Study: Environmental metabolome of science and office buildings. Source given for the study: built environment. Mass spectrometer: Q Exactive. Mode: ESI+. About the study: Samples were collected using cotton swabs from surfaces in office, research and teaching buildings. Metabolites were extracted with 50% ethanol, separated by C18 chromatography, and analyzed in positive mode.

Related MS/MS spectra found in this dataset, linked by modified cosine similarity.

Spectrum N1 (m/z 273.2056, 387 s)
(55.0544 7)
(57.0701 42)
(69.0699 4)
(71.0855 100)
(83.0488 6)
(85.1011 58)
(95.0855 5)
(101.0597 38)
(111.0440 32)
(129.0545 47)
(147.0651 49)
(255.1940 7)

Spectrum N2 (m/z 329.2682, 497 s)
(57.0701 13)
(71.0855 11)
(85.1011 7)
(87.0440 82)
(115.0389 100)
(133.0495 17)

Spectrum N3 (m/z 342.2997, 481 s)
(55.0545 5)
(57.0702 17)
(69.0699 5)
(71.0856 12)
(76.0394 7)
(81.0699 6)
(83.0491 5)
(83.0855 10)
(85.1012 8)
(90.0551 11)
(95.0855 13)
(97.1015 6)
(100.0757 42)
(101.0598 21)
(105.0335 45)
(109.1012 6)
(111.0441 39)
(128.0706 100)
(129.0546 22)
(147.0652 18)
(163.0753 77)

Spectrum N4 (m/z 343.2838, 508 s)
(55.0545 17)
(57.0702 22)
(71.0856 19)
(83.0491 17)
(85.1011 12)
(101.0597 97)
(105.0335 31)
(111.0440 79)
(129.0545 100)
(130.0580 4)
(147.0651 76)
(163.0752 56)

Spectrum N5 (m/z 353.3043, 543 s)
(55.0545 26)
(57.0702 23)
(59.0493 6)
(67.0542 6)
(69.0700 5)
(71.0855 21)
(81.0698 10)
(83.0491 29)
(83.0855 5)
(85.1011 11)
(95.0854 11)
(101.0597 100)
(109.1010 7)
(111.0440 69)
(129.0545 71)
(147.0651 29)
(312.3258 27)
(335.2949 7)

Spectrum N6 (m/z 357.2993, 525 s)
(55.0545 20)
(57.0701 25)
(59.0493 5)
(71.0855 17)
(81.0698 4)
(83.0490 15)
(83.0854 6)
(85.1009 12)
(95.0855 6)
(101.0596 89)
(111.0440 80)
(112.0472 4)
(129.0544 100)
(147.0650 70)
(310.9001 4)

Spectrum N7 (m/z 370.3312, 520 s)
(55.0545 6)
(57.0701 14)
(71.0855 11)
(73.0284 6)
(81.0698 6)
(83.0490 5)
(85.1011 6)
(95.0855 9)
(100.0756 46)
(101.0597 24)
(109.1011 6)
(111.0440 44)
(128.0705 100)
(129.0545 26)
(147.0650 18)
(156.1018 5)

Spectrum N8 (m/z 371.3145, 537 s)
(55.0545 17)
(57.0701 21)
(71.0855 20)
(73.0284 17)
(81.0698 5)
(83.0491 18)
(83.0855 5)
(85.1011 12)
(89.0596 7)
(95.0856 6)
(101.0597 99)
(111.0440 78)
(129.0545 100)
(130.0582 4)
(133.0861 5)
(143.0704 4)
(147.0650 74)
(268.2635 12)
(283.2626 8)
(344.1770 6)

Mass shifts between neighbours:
N8 vs N6: delta m/z 14.0152, +CH2
N8 vs N4: delta m/z 28.0307, +C2H4
N8 vs N5: delta m/z 18.0102, +H2O
N8 vs N7: delta m/z 0.9833, +O -HN
N8 vs N1: delta m/z 98.1089, +C7H14
N4 vs N3: delta m/z 0.9842, +O -HN
N4 vs N2: delta m/z 14.0157, +CH2

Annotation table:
N8: C22H42O4, [M+H]+: Di(2-ethylhexyl) adipate or an isomer (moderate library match). CCCCC(CC)COC(=O)CCCCC(=O)OCC(CC)CCCC
N6: Ion C21H41O4+, likely [M+H]+ of C21H40O4; structure open. Confidence 0.99.
N4: Ion C20H39O4+, likely [M+H]+ of C20H38O4; structure open.
N5: Composition C22H41O3+; not identified further.
N7: Ion C22H44NO3+, likely [M+H]+ of C22H43NO3; structure open. Confidence 0.97.
N1: Ion C15H29O4+, likely [M+H]+ of C15H28O4; structure open.
N3: Ion C20H40NO3+, likely [M+H]+ of C20H39NO3; structure open.
N2: Ion C19H37O4+, likely [M+H]+ of C19H36O4; structure open.
